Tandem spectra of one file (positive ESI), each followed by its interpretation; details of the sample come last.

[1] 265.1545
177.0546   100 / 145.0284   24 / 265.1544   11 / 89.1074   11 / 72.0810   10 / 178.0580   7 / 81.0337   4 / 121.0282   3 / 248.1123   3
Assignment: Level 2: Feruloylputrescine | C14H20N2O3 | [M+H]+ | O(C)c1cc(C=CC(=O)NCCCCN)ccc1O. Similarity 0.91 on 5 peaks. Elutes at 0.9 min.
Peak assignments: m/z 72.0810 C4H10N+; m/z 89.1074 C4H13N2+; m/z 145.0284 C9H5O2+; m/z 177.0546 C10H9O3+ feruloyl acylium; m/z 265.1544 C14H21N2O3+ precursor

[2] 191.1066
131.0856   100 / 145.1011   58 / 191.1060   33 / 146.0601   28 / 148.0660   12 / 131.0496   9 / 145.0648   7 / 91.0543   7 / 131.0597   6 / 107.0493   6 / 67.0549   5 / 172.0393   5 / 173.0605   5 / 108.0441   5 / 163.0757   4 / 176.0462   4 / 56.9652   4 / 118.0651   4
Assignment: The ion is C12H15O2+. (p = 1.00). Elutes at 1.0 min.
Peak assignments: m/z 67.0549 C5H7+; m/z 91.0543 C7H7+; m/z 107.0493 C7H7O+; m/z 131.0496 C9H7O+; m/z 131.0856 C10H11+; m/z 145.0648 C10H9O+; m/z 145.1011 C11H13+; m/z 163.0757 C10H11O2+; m/z 191.1060 C12H15O2+ precursor

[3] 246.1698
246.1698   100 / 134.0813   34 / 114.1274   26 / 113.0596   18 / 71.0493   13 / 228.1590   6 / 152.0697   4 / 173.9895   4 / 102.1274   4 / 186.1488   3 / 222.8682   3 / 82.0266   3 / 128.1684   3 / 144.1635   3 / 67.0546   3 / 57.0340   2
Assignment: The ion is C12H24NO4+. (p = 0.99). Elutes at 1.1 min.
Peak assignments: m/z 57.0340 C3H5O+; m/z 67.0546 C5H7+; m/z 71.0493 C4H7O+; m/z 102.1274 C6H16N+; m/z 113.0596 C6H9O2+; m/z 114.1274 C7H16N+; m/z 134.0813 C5H12NO3+; m/z 186.1488 C10H20NO2+; m/z 228.1590 C12H22NO3+; m/z 246.1698 C12H24NO4+ precursor

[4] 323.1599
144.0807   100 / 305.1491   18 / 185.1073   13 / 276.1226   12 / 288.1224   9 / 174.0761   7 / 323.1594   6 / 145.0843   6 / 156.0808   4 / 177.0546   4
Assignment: Likely formula C16H22N2O5 ([M+H]+, ion C16H23N2O5+). (p = 0.98). Elutes at 1.1 min.
Chance of each structure for C16H22N2O5 [M+H]+: OCC1OC(O)C(NCCc2c[nH]c3ccccc23)C(O)C1O (in silico), p=7%; NCCc1cn(C2OC(CO)C(O)C(O)C2O)c2ccccc12, p=6%; OCC1OC(NCCc2c[nH]c3ccccc23)C(O)C(O)C1O (in silico), p=3%; other, p=84%
Peak assignments: m/z 144.0807 C10H10N+; m/z 156.0808 C11H10N+; m/z 174.0761 C7H12NO4+; m/z 177.0546 C10H9O3+; m/z 185.1073 C12H13N2+; m/z 276.1226 C15H18NO4+; m/z 288.1224 C16H18NO4+; m/z 305.1491 C16H21N2O4+; m/z 323.1594 C16H23N2O5+ precursor

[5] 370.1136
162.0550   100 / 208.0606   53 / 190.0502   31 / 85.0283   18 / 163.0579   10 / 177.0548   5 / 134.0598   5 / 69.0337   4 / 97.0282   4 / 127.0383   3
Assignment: Likely formula C16H19NO9 ([M+H]+, ion C16H20NO9+). (p = 0.99). Elutes at 1.1 min.
Chance of each structure for C16H19NO9 [M+H]+: 7-hydroxy-2-oxindole-3-acetic acid beta-glucoside, O=C(O)CC1C(=O)Nc2c(OC3OC(CO)C(O)C(O)C3O)cccc21, p=15%; other, p=85%
Peak assignments: m/z 85.0283 C4H5O2+; m/z 134.0598 C8H8NO+; m/z 162.0550 C9H8NO2+; m/z 177.0548 C10H9O3+; m/z 190.0502 C10H8NO3+; m/z 208.0606 C10H10NO4+

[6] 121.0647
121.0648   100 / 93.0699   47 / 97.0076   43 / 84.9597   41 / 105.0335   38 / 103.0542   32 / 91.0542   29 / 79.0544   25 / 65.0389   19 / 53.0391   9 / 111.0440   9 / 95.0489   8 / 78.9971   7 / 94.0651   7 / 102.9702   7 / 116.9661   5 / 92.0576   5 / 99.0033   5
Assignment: The ion is C8H9O+. (p = 1.00). Elutes at 1.2 min.
Peak assignments: m/z 53.0391 C4H5+; m/z 65.0389 C5H5+; m/z 79.0544 C6H7+; m/z 91.0542 C7H7+; m/z 93.0699 C7H9+; m/z 95.0489 C6H7O+; m/z 103.0542 C8H7+; m/z 105.0335 C7H5O+; m/z 121.0648 C8H9O+ precursor

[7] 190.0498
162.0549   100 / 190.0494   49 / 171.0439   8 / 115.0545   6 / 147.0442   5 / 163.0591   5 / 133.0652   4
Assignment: Likely formula C10H7NO3 ([M+H]+, ion C10H8NO3+). (p = 0.96). Elutes at 1.2 min.
Chance of each structure for C10H7NO3 [M+H]+: Kynurenic acid, O=C(O)c1cc(=O)c2ccccc2[nH]1, p=34%; 8-hydroxy-2-quinolinecarboxylic acid, O=C(O)c1ccc2cccc(O)c2n1, p=7%; other, p=59%
Peak assignments: m/z 115.0545 C9H7+; m/z 147.0442 C9H7O2+; m/z 162.0549 C9H8NO2+; m/z 190.0494 C10H8NO3+ precursor

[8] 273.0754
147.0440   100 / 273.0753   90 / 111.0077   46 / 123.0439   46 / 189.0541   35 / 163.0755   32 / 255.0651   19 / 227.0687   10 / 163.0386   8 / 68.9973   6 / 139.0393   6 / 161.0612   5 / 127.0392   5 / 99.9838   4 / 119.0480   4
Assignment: The ion is C15H13O5+. (p = 1.00). Elutes at 1.3 min.
Peak assignments: m/z 68.9973 C3HO2+; m/z 111.0077 C5H3O3+; m/z 123.0439 C7H7O2+; m/z 127.0392 C6H7O3+; m/z 139.0393 C7H7O3+; m/z 147.0440 C9H7O2+; m/z 163.0386 C9H7O3+; m/z 189.0541 C11H9O3+; m/z 255.0651 C15H11O4+; m/z 273.0753 C15H13O5+ precursor

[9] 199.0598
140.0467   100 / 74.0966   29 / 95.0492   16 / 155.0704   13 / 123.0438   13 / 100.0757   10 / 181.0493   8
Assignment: C9H10O5, seen as [M+H]+. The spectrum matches Syringic acid, c1c(C(=O)O)cc(OC)c(O)c1OC (MSI level 2). Elutes at 1.3 min.
Peak assignments: m/z 95.0492 C6H7O+; m/z 123.0438 C7H7O2+; m/z 140.0467 C7H8O3+•; m/z 155.0704 C8H11O3+; m/z 181.0493 C9H9O4+

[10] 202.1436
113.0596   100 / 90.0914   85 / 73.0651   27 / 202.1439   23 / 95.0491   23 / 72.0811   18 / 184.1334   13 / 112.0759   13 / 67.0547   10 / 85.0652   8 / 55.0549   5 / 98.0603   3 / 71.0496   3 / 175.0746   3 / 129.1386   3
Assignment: Likely formula C10H19NO3 ([M+H]+, ion C10H20NO3+). (p = 0.98). Elutes at 1.3 min.
Chance of each structure for C10H19NO3 [M+H]+: CC(=CC(=O)NCCCCO)CCO (in silico), p=19%; other, p=81%
Peak assignments: m/z 55.0549 C4H7+; m/z 67.0547 C5H7+; m/z 72.0811 C4H10N+; m/z 73.0651 C4H9O+; m/z 85.0652 C5H9O+; m/z 90.0914 C4H12NO+; m/z 95.0491 C6H7O+; m/z 112.0759 C6H10NO+; m/z 113.0596 C6H9O2+; m/z 184.1334 C10H18NO2+; m/z 202.1439 C10H20NO3+ precursor

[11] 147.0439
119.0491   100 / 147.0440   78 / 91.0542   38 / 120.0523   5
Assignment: The ion is C9H7O2+. (p = 1.00). Elutes at 1.4 min.
Peak assignments: m/z 91.0542 C7H7+; m/z 119.0491 C8H7O+; m/z 147.0440 C9H7O2+ precursor

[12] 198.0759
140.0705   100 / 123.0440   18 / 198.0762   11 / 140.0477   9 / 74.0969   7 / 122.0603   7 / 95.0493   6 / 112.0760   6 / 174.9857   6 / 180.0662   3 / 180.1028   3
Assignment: Likely formula C9H11NO4 ([M+H]+, ion C9H12NO4+). (p = 0.96). Elutes at 1.4 min.
Chance of each structure for C9H11NO4 [M+H]+: 2-hydroxy-N-(2-hydroxy-4-methoxyphenyl)acetamide, COc1ccc(NC(=O)CO)c(O)c1, p=16%; COc1ccc(O)c(NC(=O)CO)c1 (in silico), p=3%; other, p=81%
Peak assignments: m/z 95.0493 C6H7O+; m/z 112.0760 C6H10NO+; m/z 122.0603 C7H8NO+; m/z 123.0440 C7H7O2+; m/z 140.0705 C7H10NO2+; m/z 198.0762 C9H12NO4+ precursor

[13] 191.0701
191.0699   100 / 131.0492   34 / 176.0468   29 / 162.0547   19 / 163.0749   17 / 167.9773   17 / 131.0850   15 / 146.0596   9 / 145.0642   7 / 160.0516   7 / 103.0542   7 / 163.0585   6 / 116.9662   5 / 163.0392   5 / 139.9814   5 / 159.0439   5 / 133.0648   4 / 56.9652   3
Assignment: The ion is C11H11O3+. (p = 0.93). Elutes at 1.5 min.
Chance of each structure: Sinapaldehyde, COc1cc(C=CC=O)cc(OC)c1O as [M+H-H2O]+, p=15%; 7-hydroxy-6-methoxy-1H-naphthalen-2-one, COc1cc2c(cc1O)CC(=O)C=C2 as [M+H]+, p=8%; other, p=77%
Peak assignments: m/z 103.0542 C8H7+; m/z 131.0492 C9H7O+; m/z 133.0648 C9H9O+; m/z 145.0642 C10H9O+; m/z 159.0439 C10H7O2+; m/z 160.0516 C10H8O2+•; m/z 163.0392 C9H7O3+; m/z 163.0749 C10H11O2+; m/z 176.0468 C10H8O3+•; m/z 191.0699 C11H11O3+ precursor

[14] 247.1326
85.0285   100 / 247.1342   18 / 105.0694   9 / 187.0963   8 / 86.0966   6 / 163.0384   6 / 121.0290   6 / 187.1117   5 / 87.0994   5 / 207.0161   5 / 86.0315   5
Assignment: The ion is C15H19O3+. (p = 0.96). Elutes at 1.6 min.
Peak assignments: m/z 85.0285 C4H5O2+; m/z 105.0694 C8H9+; m/z 121.0290 C7H5O2+; m/z 163.0384 C9H7O3+; m/z 187.1117 C13H15O+; m/z 247.1342 C15H19O3+ precursor

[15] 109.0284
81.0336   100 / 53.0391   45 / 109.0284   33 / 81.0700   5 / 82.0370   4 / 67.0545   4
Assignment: The ion is C6H5O2+. (p = 1.00). Elutes at 1.7 min.
Chance of each structure: 1,4-benzoquinone, O=C1C=CC(=O)C=C1 as [M+H]+, p=27%; 5-Hydroxymethyl-2-furancarboxaldehyde, O=Cc1ccc(CO)o1 as [M+H-H2O]+, p=10%; 1,2-Benzoquinone, O=C1C=CC=CC1=O as [M+H]+, p=6%; other, p=57%
Peak assignments: m/z 53.0391 C4H5+; m/z 81.0336 C5H5O+; m/z 109.0284 C6H5O2+ precursor

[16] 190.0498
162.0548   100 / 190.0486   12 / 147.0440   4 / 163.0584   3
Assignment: Likely formula C10H7NO3 ([M+H]+, ion C10H8NO3+). (p = 0.99). Elutes at 1.7 min.
Chance of each structure for C10H7NO3 [M+H]+: Kynurenic acid, O=C(O)c1cc(=O)c2ccccc2[nH]1, p=25%; 8-hydroxy-2-quinolinecarboxylic acid, O=C(O)c1ccc2cccc(O)c2n1, p=7%; other, p=68%
Peak assignments: m/z 147.0440 C9H7O2+; m/z 162.0548 C9H8NO2+; m/z 190.0486 C10H8NO3+ precursor

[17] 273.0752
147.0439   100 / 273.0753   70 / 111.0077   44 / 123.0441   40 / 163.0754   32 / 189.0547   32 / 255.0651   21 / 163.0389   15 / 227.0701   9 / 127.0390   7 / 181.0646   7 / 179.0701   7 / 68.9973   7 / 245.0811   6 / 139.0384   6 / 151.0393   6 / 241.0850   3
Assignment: Tentative composition C15H13O5+. This ion alone may not settle the call. (p = 0.64). Elutes at 1.8 min.
Peak assignments: m/z 68.9973 C3HO2+; m/z 111.0077 C5H3O3+; m/z 123.0441 C7H7O2+; m/z 127.0390 C6H7O3+; m/z 139.0384 C7H7O3+; m/z 147.0439 C9H7O2+; m/z 151.0393 C8H7O3+; m/z 163.0389 C9H7O3+; m/z 181.0646 C13H9O+; m/z 189.0547 C11H9O3+; m/z 227.0701 C14H11O3+; m/z 245.0811 C14H13O4+; m/z 255.0651 C15H11O4+; m/z 273.0753 C15H13O5+ precursor

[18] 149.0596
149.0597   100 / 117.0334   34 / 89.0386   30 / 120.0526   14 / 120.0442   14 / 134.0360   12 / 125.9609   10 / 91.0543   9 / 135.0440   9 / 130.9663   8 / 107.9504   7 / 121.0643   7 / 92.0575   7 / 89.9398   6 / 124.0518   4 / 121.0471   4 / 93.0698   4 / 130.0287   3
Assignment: The ion is C9H9O2+. (p = 1.00). Elutes at 1.9 min.
Peak assignments: m/z 89.0386 C7H5+; m/z 91.0543 C7H7+; m/z 93.0698 C7H9+; m/z 117.0334 C8H5O+; m/z 121.0643 C8H9O+; m/z 124.0518 C7H8O2+•; m/z 134.0360 C8H6O2+•; m/z 135.0440 C8H7O2+; m/z 149.0597 C9H9O2+ precursor

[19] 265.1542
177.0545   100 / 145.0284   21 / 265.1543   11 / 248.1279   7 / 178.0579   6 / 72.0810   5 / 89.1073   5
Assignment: [M+H]+ of Feruloylputrescine (C14H20N2O3); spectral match. COc1cc(C=CC(=O)NCCCCN)ccc1O Regioisomers cannot be ruled out by MS2. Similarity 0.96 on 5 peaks. Elutes at 1.9 min.
Peak assignments: m/z 72.0810 C4H10N+; m/z 89.1073 C4H13N2+; m/z 145.0284 C9H5O2+; m/z 177.0545 C10H9O3+ feruloyl acylium; m/z 248.1279 C14H18NO3+; m/z 265.1543 C14H21N2O3+ precursor

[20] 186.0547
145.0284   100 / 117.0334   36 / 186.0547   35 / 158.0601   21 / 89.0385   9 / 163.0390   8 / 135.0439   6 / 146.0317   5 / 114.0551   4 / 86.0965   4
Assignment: The ion is C11H8NO2+. (p = 1.00). Elutes at 2.0 min.
Peak assignments: m/z 89.0385 C7H5+; m/z 117.0334 C8H5O+; m/z 145.0284 C9H5O2+; m/z 158.0601 C10H8NO+; m/z 186.0547 C11H8NO2+ precursor

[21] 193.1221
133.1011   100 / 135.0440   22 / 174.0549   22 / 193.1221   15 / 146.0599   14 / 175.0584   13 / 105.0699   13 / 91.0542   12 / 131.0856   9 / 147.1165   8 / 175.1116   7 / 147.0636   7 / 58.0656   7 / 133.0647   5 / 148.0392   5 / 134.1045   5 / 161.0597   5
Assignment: The ion is C12H17O2+. (p = 1.00). Elutes at 2.0 min.
Chance of each structure for C12H16O2 [M+H]+: CC(=O)OC1CC2CC1C1CC=CC21, p=21%; C=C(C)C1C=CC2(C)OC(=O)CC2C1, p=6%; other, p=73%
Peak assignments: m/z 91.0542 C7H7+; m/z 105.0699 C8H9+; m/z 131.0856 C10H11+; m/z 133.0647 C9H9O+; m/z 133.1011 C10H13+; m/z 135.0440 C8H7O2+; m/z 147.1165 C11H15+; m/z 175.1116 C12H15O+; m/z 193.1221 C12H17O2+ precursor

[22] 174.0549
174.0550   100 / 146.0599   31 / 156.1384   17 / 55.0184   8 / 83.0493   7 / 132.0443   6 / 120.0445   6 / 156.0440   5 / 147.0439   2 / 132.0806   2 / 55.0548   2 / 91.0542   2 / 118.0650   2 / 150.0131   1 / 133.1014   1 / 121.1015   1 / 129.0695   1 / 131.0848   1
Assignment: The ion is C10H8NO2+. (p = 0.99). Elutes at 2.1 min.
Chance of each structure for C10H9NO3 [M+H-H2O]+: 2-(prop-2-enoylamino)benzoic acid, C=CC(=O)Nc1ccccc1C(=O)O, p=11%; other, p=89%
Peak assignments: m/z 55.0184 C3H3O+; m/z 91.0542 C7H7+; m/z 118.0650 C8H8N+; m/z 120.0445 C7H6NO+; m/z 132.0443 C8H6NO+; m/z 146.0599 C9H8NO+; m/z 147.0439 C9H7O2+; m/z 156.0440 C10H6NO+; m/z 174.0550 C10H8NO2+ precursor

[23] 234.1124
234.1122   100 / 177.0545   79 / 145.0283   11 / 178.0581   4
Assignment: The ion is C13H16NO3+. (p = 1.00). Elutes at 2.1 min.
Peak assignments: m/z 145.0283 C9H5O2+; m/z 177.0545 C10H9O3+; m/z 234.1122 C13H16NO3+ precursor

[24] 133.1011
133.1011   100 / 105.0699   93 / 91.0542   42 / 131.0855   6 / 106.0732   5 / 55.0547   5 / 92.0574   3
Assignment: The ion is C10H13+. Possibly formed in the source. (p = 1.00). Elutes at 2.2 min.
Peak assignments: m/z 55.0547 C4H7+; m/z 91.0542 C7H7+; m/z 105.0699 C8H9+; m/z 133.1011 C10H13+ precursor

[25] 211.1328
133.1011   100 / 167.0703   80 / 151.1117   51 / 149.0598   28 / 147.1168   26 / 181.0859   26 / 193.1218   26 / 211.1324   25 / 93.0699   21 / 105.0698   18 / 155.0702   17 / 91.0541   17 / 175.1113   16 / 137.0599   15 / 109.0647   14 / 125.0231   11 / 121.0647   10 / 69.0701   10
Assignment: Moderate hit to Jasmonic acid, CCC=CCC1C(=O)CCC1CC(=O)O; C12H18O3 as [M+H]+. The formula is firmer than the structure. Elutes at 2.2 min.
Peak assignments: m/z 69.0701 C5H9+; m/z 91.0541 C7H7+; m/z 93.0699 C7H9+; m/z 105.0698 C8H9+; m/z 109.0647 C7H9O+; m/z 133.1011 C10H13+; m/z 137.0599 C8H9O2+; m/z 147.1168 C11H15+; m/z 151.1117 C10H15O+; m/z 155.0702 C8H11O3+; m/z 175.1113 C12H15O+; m/z 193.1218 C12H17O2+; m/z 211.1324 C12H19O3+ precursor

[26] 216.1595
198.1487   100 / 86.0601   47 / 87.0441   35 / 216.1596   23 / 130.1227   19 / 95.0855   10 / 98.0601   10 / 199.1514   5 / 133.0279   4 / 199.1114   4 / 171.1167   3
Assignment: Likely formula C11H21NO3 ([M+H]+, ion C11H22NO3+). Likely class: Carboxylic acids and derivatives. (p = 0.93). Elutes at 2.2 min.
Peak assignments: m/z 86.0601 C4H8NO+; m/z 87.0441 C4H7O2+; m/z 95.0855 C7H11+; m/z 98.0601 C5H8NO+; m/z 130.1227 C7H16NO+; m/z 198.1487 C11H20NO2+; m/z 216.1596 C11H22NO3+ precursor

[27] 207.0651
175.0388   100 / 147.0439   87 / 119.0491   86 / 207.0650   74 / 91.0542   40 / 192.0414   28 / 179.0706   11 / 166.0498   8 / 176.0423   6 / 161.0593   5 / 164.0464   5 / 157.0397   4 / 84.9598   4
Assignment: The ion is C11H11O4+. (p = 1.00). Elutes at 2.2 min.
Peak assignments: m/z 91.0542 C7H7+; m/z 119.0491 C8H7O+; m/z 147.0439 C9H7O2+; m/z 161.0593 C10H9O2+; m/z 175.0388 C10H7O3+; m/z 179.0706 C10H11O3+; m/z 192.0414 C10H8O4+•; m/z 207.0650 C11H11O4+ precursor

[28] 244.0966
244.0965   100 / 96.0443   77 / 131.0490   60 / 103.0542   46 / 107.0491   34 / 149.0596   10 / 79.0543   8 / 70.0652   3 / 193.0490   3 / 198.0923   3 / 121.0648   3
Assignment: The ion is C14H14NO3+. Likely class: Phenylpropanoic acids. (p = 0.94). Elutes at 2.2 min.
Chance of each structure for C14H14NO3 [M]+: 2-(3-hydroxypyridin-1-ium-1-yl)-3-phenylpropanoate, O=C(O)C(Cc1ccccc1)[n+]1cccc(O)c1, p=30%; other, p=70%
Peak assignments: m/z 79.0543 C6H7+; m/z 96.0443 C5H6NO+; m/z 103.0542 C8H7+; m/z 107.0491 C7H7O+; m/z 131.0490 C9H7O+; m/z 149.0596 C9H9O2+; m/z 244.0965 C14H14NO3+ precursor

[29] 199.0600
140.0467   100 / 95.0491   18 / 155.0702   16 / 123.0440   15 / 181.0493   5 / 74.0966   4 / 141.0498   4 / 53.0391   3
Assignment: C9H10O5, seen as [M+H]+. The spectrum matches Syringic acid, COc1cc(C(=O)O)cc(OC)c1O (MSI level 2). Elutes at 2.2 min.
Peak assignments: m/z 53.0391 C4H5+; m/z 95.0491 C6H7O+; m/z 123.0440 C7H7O2+; m/z 140.0467 C7H8O3+•; m/z 155.0702 C8H11O3+; m/z 181.0493 C9H9O4+

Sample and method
Source given for the study: C57BL/6N
MS platform: Q Exactive
Preparation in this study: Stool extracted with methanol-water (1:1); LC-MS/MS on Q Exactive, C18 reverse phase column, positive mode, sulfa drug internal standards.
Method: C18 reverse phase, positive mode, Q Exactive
Material: rodent bedding
Latitude and longitude as deposited: 42.06 N, 87.67 W
Time: post stress
Extract: methanol-water (1:1)
Data set: ONR Primary - Stool
